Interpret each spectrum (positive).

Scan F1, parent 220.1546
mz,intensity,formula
60.045,4,C2H6NO+
71.086,3,C5H11+
72.045,4,C3H6NO+
72.081,2,
74.060,2,
82.956,1,
84.081,2,
85.029,2,C4H5O2+
86.060,2,
86.097,3,
88.112,5,
98.060,3,C5H8NO+
100.112,3,C6H14N+
101.060,2,
114.055,2,C5H8NO2+
130.123,5,C7H16NO+
132.066,3,C5H10NO3+
132.102,2,
142.123,3,C8H16NO+
146.081,19,
159.122,1,
160.133,4,
175.087,5,
184.133,6,C10H18NO2+
202.144,100,C10H20NO3+
203.082,3,
203.147,6,
220.155,20,precursor
Which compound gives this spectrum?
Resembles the [M+H]+ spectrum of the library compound (CCCC(C)NC(C=O)C(O)C(O)C(O)CO, m/z 250.1649); the precursor differs by -CH2O. That gives C10H21NO4 ([M+H]+). Treat the relationship as a lead only. It comes off at 28 s.

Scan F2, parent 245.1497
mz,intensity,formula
55.055,5,C4H7+
56.050,2,C3H6N+
70.065,2,C4H8N+
73.011,2,
82.065,2,C5H8N+
83.049,3,C5H7O+
84.081,4,C5H10N+
86.097,4,C5H12N+
87.044,3,C4H7O2+
100.076,34,C5H10NO+
101.060,19,C5H9O2+
104.070,2,C4H10NO2+
110.060,2,C6H8NO+
112.076,2,C6H10NO+
118.086,17,C5H12NO2+
128.071,4,C6H10NO2+
131.058,3,
144.102,3,C7H14NO2+
145.097,4,C6H13N2O2+
156.066,2,C7H10NO3+
156.102,2,C8H14NO2+
182.117,4,C10H16NO2+
186.112,2,C9H16NO3+
200.128,14,C10H18NO3+
210.112,2,C11H16NO3+
218.139,2,C10H20NO4+
228.123,5,C11H18NO4+
245.150,100,precursor
Best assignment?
Ion formula C11H21N2O4+; adduct and structure open. It comes off at 28 s.

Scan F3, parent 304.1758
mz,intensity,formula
55.055,7,C4H7+
70.066,10,C4H8N+
72.081,7,C4H10N+
84.081,9,C5H10N+
86.097,15,C5H12N+
87.044,6,C4H7O2+
99.044,7,C5H7O2+
101.060,17,C5H9O2+
102.055,6,C4H8NO2+
110.072,7,
112.076,14,C6H10NO+
118.086,25,C5H12NO2+
121.846,7,
128.071,24,C6H10NO2+
144.102,9,C7H14NO2+
158.081,10,C7H12NO3+
160.097,8,C7H14NO3+
167.881,6,
168.101,10,C9H14NO2+
226.143,7,C12H20NO3+
244.154,32,C12H22NO4+
286.165,23,C14H24NO5+
304.177,100,precursor
Best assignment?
C14H26NO6+; most likely C14H25NO6 as [M+H]+. No structure assigned. It comes off at 29 s.

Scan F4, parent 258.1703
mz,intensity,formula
55.055,4,C4H7+
67.055,3,C5H7+
70.066,6,C4H8N+
74.060,5,C3H8NO+
82.065,5,C5H8N+
84.081,9,C5H10N+
85.065,4,C5H9O+
98.061,8,C5H8NO+
100.076,15,C5H10NO+
101.060,15,C5H9O2+
112.075,5,C6H10NO+
114.092,5,C6H12NO+
116.071,8,C5H10NO2+
123.080,4,C8H11O+
128.107,3,C7H14NO+
130.086,6,C6H12NO2+
139.086,3,
140.071,4,C7H10NO2+
141.091,4,C8H13O2+
156.102,11,C8H14NO2+
174.113,22,C8H16NO3+
187.144,4,
198.112,5,C10H16NO3+
200.128,6,C10H18NO3+
212.127,5,
240.136,4,C13H20O4+•
240.160,10,C13H22NO3+
258.170,100,precursor
Which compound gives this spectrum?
Ion formula C13H24NO4+; adduct and structure open. It comes off at 29 s.

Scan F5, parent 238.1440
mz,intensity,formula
55.055,13,C4H7+
60.905,2,
60.982,3,
63.896,3,
83.049,7,C5H7O+
87.044,9,C4H7O2+
98.060,9,C5H8NO+
101.060,29,C5H9O2+
108.081,3,C7H10N+
120.081,19,C8H10N+
124.076,3,C7H10NO+
136.075,5,C8H10NO+
138.055,12,C7H8NO2+
138.092,45,C8H12NO+
152.070,3,C8H10NO2+
152.107,4,C9H14NO+
153.101,3,
178.086,4,C10H12NO2+
179.071,4,C10H11O3+
185.873,3,
192.065,6,
192.103,5,C11H14NO2+
195.112,3,
215.911,4,
220.097,11,
220.133,4,C13H18NO2+
221.093,4,
238.144,100,precursor
What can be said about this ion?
Ion formula C13H20NO3+; adduct and structure open. It comes off at 30 s.
Structure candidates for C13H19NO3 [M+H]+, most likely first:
  0.38 7-Angelylretronecine, CC=C(C)C(=O)OC1CCN2CC=C(CO)C12
  0.07 CC=C(C)C(=O)OCC1=CCN2CCC(O)C12
  0.06 CC=C(C)C(=O)OCC1=CCN2CC(O)CC12
  0.05 CC=C(C)C(=O)OC1CC2C(CO)=CCN2C1
  0.44 not listed

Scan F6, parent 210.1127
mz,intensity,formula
55.055,21,C4H7+
59.050,3,
74.060,4,C3H8NO+
83.049,10,C5H7O+
84.081,3,
87.044,12,C4H7O2+
101.060,44,C5H9O2+
108.081,3,C7H10N+
110.060,78,C6H8NO+
111.055,5,
121.065,4,C8H9O+
123.092,3,
124.076,7,C7H10NO+
146.060,5,C9H8NO+
150.055,5,C8H8NO2+
150.091,3,
151.039,3,
152.071,6,C8H10NO2+
164.071,7,C9H10NO2+
164.107,9,C10H14NO+
166.087,7,C9H12NO2+
186.965,4,
187.916,15,
192.064,9,
192.102,4,C11H14NO2+
193.097,4,
205.927,11,
210.113,100,precursor
What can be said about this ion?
C11H16NO3+; most likely C11H15NO3 as [M+H]+. No structure assigned. It comes off at 30 s.

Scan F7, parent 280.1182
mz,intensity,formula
55.055,5,C4H7+
70.066,12,C4H8N+
87.032,7,
89.006,4,
91.054,7,C7H7+
100.076,16,C5H10NO+
101.060,8,C5H9O2+
120.081,29,C8H10N+
122.072,4,
128.071,100,C6H10NO2+
129.074,4,
130.065,8,C9H8N+
131.058,10,
132.081,8,C9H10N+
134.096,4,C9H12N+
138.092,9,C8H12NO+
144.081,5,C10H10N+
150.055,4,
152.071,4,C8H10NO2+
156.081,4,
156.102,12,C8H14NO2+
178.086,4,
198.091,6,C13H12NO+
216.103,7,C13H14NO2+
234.113,34,C13H16NO3+
262.107,23,C14H16NO4+
263.104,4,
280.121,37,precursor
Annotation?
Ion formula C14H18NO5+; adduct and structure open. It comes off at 30 s.

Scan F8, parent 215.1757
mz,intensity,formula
55.055,5,C4H7+
69.070,4,
70.066,16,C4H8N+
72.081,46,C4H10N+
84.081,7,C5H10N+
84.960,2,
86.097,82,C5H12N+
87.100,3,
88.076,5,C4H10NO+
100.076,14,C5H10NO+
101.060,3,
116.071,86,C5H10NO2+
126.063,3,
126.091,3,
128.082,3,
128.107,9,C7H14NO+
130.086,2,
142.087,5,C7H12NO2+
154.086,3,
156.139,100,C9H18NO+
157.142,3,
169.134,2,
173.165,26,C9H21N2O+
176.938,2,
184.108,2,
197.165,38,C11H21N2O+
198.149,30,C11H20NO2+
215.176,65,precursor
What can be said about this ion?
C11H23N2O2+; most likely C11H22N2O2 as [M+H]+. No structure assigned. It comes off at 32 s.

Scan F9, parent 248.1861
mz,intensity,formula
59.049,4,C3H7O+
70.066,7,C4H8N+
72.081,7,C4H10N+
84.081,5,C5H10N+
86.097,10,C5H12N+
88.076,5,C4H10NO+
89.051,4,
95.086,14,C7H11+
100.076,19,C5H10NO+
101.060,18,C5H9O2+
112.076,10,C6H10NO+
113.096,12,C7H13O+
118.086,34,C5H12NO2+
130.086,6,C6H12NO2+
170.117,6,C9H16NO2+
174.113,10,C8H16NO3+
188.129,13,C9H18NO3+
203.118,7,
230.176,20,C12H24NO3+
231.077,31,
248.186,100,precursor
Identity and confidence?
Ion formula C12H26NO4+; adduct and structure open. It comes off at 32 s.

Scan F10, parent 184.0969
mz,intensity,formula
55.055,14,C4H7+
56.050,4,
70.065,4,
83.049,8,C5H7O+
84.045,26,C4H6NO+
86.097,4,C5H12N+
93.070,4,C7H9+
98.060,6,C5H8NO+
101.060,21,C5H9O2+
102.092,58,C5H12NO+
110.097,6,C7H12N+
122.061,5,C7H8NO+
123.045,4,
123.081,5,C8H11O+
124.076,14,C7H10NO+
124.111,4,
138.092,100,C8H12NO+
138.128,17,
139.086,5,
143.034,6,
148.040,5,
156.975,4,
165.066,5,
166.050,28,
166.086,36,C9H12NO2+
166.098,6,
178.970,24,
184.095,33,precursor
Which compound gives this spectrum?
Ion formula C9H14NO3+; adduct and structure open. Possibly formed in the source. It comes off at 33 s.

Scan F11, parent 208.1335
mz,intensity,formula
55.055,16,C4H7+
59.050,2,
83.049,7,C5H7O+
84.960,3,
87.044,4,C4H7O2+
101.060,30,C5H9O2+
108.081,66,C7H10N+
109.084,2,
122.060,2,
122.097,3,C8H12N+
137.046,3,
149.060,8,C9H9O2+
162.091,3,C10H12NO+
165.065,4,
166.086,3,C9H12NO2+
179.138,2,
192.066,2,
203.937,3,
208.133,100,precursor
Best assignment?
Ion formula C12H18NO2+; adduct and structure open. It comes off at 34 s.

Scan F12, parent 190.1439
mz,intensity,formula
55.055,6,C4H7+
67.055,9,C5H7+
70.066,5,C4H8N+
71.050,7,C4H7O+
73.065,13,C4H9O+
76.076,7,C3H10NO+
84.081,13,C5H10N+
86.060,10,C4H8NO+
86.097,44,C5H12N+
87.100,8,
88.076,12,C4H10NO+
95.085,11,C7H11+
100.076,22,C5H10NO+
101.060,12,C5H9O2+
109.101,22,C8H13+
111.080,7,C7H11O+
119.086,9,C9H11+
126.092,5,C7H12NO+
130.123,36,C7H16NO+
132.102,29,C6H14NO2+
133.106,5,
137.096,24,C9H13O+
143.118,19,
148.133,56,C7H18NO2+
154.123,19,C9H16NO+
172.133,94,C9H18NO2+
172.953,14,
190.144,100,precursor
Best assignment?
Ion formula C9H20NO3+; adduct and structure open. It comes off at 34 s.

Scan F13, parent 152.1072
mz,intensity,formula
70.942,1,
81.070,1,
91.054,100,C7H7+
92.058,4,
96.044,1,
105.070,4,C8H9+
107.049,1,
110.035,1,
111.969,2,
117.070,57,C9H9+
118.073,3,
124.076,4,
125.060,1,
134.060,1,
134.097,2,
135.030,1,
152.107,13,precursor
Which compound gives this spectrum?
Ion formula C9H14NO+; adduct and structure open. Class: Benzene and substituted derivatives. It comes off at 35 s.

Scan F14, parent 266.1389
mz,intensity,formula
55.055,8,C4H7+
91.054,24,C7H7+
101.060,11,C5H9O2+
105.070,10,C8H9+
114.055,10,C5H8NO2+
117.070,27,C9H9+
119.864,4,
131.085,5,C10H11+
134.097,7,C9H12N+
139.174,5,
148.076,8,C9H10NO+
151.091,4,
165.103,11,
166.087,24,C9H12NO2+
176.107,27,C11H14NO+
230.119,6,
248.129,58,C14H18NO3+
266.139,100,precursor
Which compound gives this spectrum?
Ion formula C14H20NO4+; adduct and structure open. It comes off at 36 s.

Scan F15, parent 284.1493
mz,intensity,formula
55.055,7,C4H7+
66.960,5,
70.066,8,C4H8N+
71.909,7,
74.060,6,C3H8NO+
79.994,6,
84.045,9,C4H6NO+
87.045,8,C4H7O2+
91.054,23,C7H7+
101.060,12,C5H9O2+
105.070,25,C8H9+
117.070,28,C9H9+
134.097,20,C9H12N+
152.107,8,C9H14NO+
164.921,28,
176.108,22,C11H14NO+
237.232,6,
248.129,36,C14H18NO3+
266.139,100,C14H20NO4+
284.152,24,precursor
Annotation?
C14H22NO5+; most likely C14H21NO5 as [M+H]+. No structure assigned. Class: Benzene and substituted derivatives. It comes off at 36 s.
Structure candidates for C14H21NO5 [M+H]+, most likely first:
  0.06 3,4,5,6-tetrahydroxy-2-(2-phenylethylamino)hexanal, O=CC(NCCc1ccccc1)C(O)C(O)C(O)CO
  0.06 OCC1C(O)C(O)C(O)CN1CC(O)c1ccccc1
  0.04 CC(NC1OCC(O)C(O)C1O)C(O)c1ccccc1 (in silico)
  0.84 not listed

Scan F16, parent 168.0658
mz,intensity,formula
55.018,3,
56.965,3,
67.055,2,
69.070,100,C5H9+
70.066,17,C4H8N+
70.074,4,
79.055,4,
84.960,6,
94.066,4,C6H8N+
95.049,12,C6H7O+
97.065,12,C6H9O+
109.065,5,C7H9O+
112.076,30,C6H10NO+
116.966,6,
121.065,3,
121.084,7,
122.060,8,C7H8NO+
122.096,2,
123.044,4,
123.081,4,
123.989,3,
139.983,3,
140.071,98,C7H10NO2+
141.055,7,C7H9O3+
141.074,4,
150.055,3,
150.091,7,
168.065,36,precursor
Annotation?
Ion formula C8H10NO3+; adduct and structure open. It comes off at 37 s.

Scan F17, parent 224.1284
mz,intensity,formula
55.055,13,C4H7+
56.965,4,
59.050,4,C3H7O+
69.907,4,
70.066,4,C4H8N+
83.049,11,C5H7O+
101.060,31,C5H9O2+
120.081,14,C8H10N+
121.064,7,C8H9O+
122.097,5,C8H12N+
123.092,9,
124.076,59,C7H10NO+
152.071,8,C8H10NO2+
165.054,7,C9H9O3+
188.024,5,
206.079,22,
207.113,23,
224.128,100,precursor
Best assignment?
Ion formula C12H18NO3+; adduct and structure open. It comes off at 38 s.

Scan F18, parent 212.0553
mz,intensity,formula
78.984,6,
84.960,15,
111.092,10,
112.039,8,C5H6NO2+
113.964,8,
166.050,100,C8H8NO3+
170.914,14,
188.925,29,
193.931,34,
194.045,79,C9H8NO4+
Annotation?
C9H10NO5+; most likely C9H9NO5 as [M+H]+. No structure assigned. It comes off at 51 s.
Structure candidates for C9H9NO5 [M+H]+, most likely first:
  0.35 DIMBOA, COc1ccc2c(c1)OC(O)C(=O)N2O
  0.04 4-(3,5-dihydroxy-2-pyridinyl)-4-oxobutanoic acid, O=C(O)CCC(=O)c1ncc(O)cc1O
  0.03 O=C(O)CNc1cc(C(=O)O)ccc1O (in silico)
  0.58 not listed

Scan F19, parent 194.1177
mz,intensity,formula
55.055,1,
58.066,17,C3H8N+
84.960,3,
105.070,1,
107.049,2,
113.965,1,
135.044,54,C8H7O2+
136.048,2,
168.823,1,
170.914,2,
188.925,11,
194.118,100,precursor
Annotation?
Ion formula C11H16NO2+; adduct and structure open. Possibly formed in the source. It comes off at 64 s.

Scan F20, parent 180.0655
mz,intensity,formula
94.065,100,C6H8N+
105.070,5,
120.045,6,C7H6NO+
120.978,5,
133.065,5,
136.075,12,C8H10NO+
138.055,15,C7H8NO2+
162.055,11,C9H8NO2+
174.985,6,
180.066,51,precursor
What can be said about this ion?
[M+H]+ of 4-Acetamidobenzoic acid (C9H9NO3); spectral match. CC(=O)Nc1ccc(C(=O)O)cc1. It comes off at 118 s.

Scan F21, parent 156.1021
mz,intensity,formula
55.055,3,
56.965,1,
67.055,27,C5H7+
72.081,2,
72.938,3,
74.097,3,
74.938,2,
93.070,9,C7H9+
95.086,28,C7H11+
110.071,5,
111.081,11,C7H11O+
113.964,4,
114.966,2,
115.964,7,
130.063,3,
131.974,3,
132.976,2,
133.975,2,
138.091,2,
139.075,100,C8H11O2+
140.079,5,
156.102,19,precursor
Best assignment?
Ion formula C8H14NO2+; adduct and structure open. It comes off at 122 s.

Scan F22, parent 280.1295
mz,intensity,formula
83.061,18,C4H7N2+
85.076,3,C4H9N2+
119.061,9,C7H7N2+
149.023,3,C8H5O3+
149.071,11,C8H9N2O+
150.055,16,C8H8NO2+
150.078,4,
152.071,10,C8H10NO2+
154.087,12,C8H12NO2+
165.066,72,C8H9N2O2+
167.081,9,C8H11N2O2+
236.140,21,C12H18N3O2+
280.129,100,precursor
Best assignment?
C13H18N3O4+ fits the precursor and fragments; [M+H]+ of C13H17N3O4. Structure not assigned. It comes off at 124 s.

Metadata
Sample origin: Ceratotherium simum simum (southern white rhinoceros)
MS platform: Q Exactive
Extract: methanol-water (1:1)
Latitude and longitude as deposited: 32.88 N, 117.23 W
Health: healthy
Material: feces
Setting: zoo
Method: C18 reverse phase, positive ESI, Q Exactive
Sex: female
Title: SD Zoo - Rhino fecal samples 2019
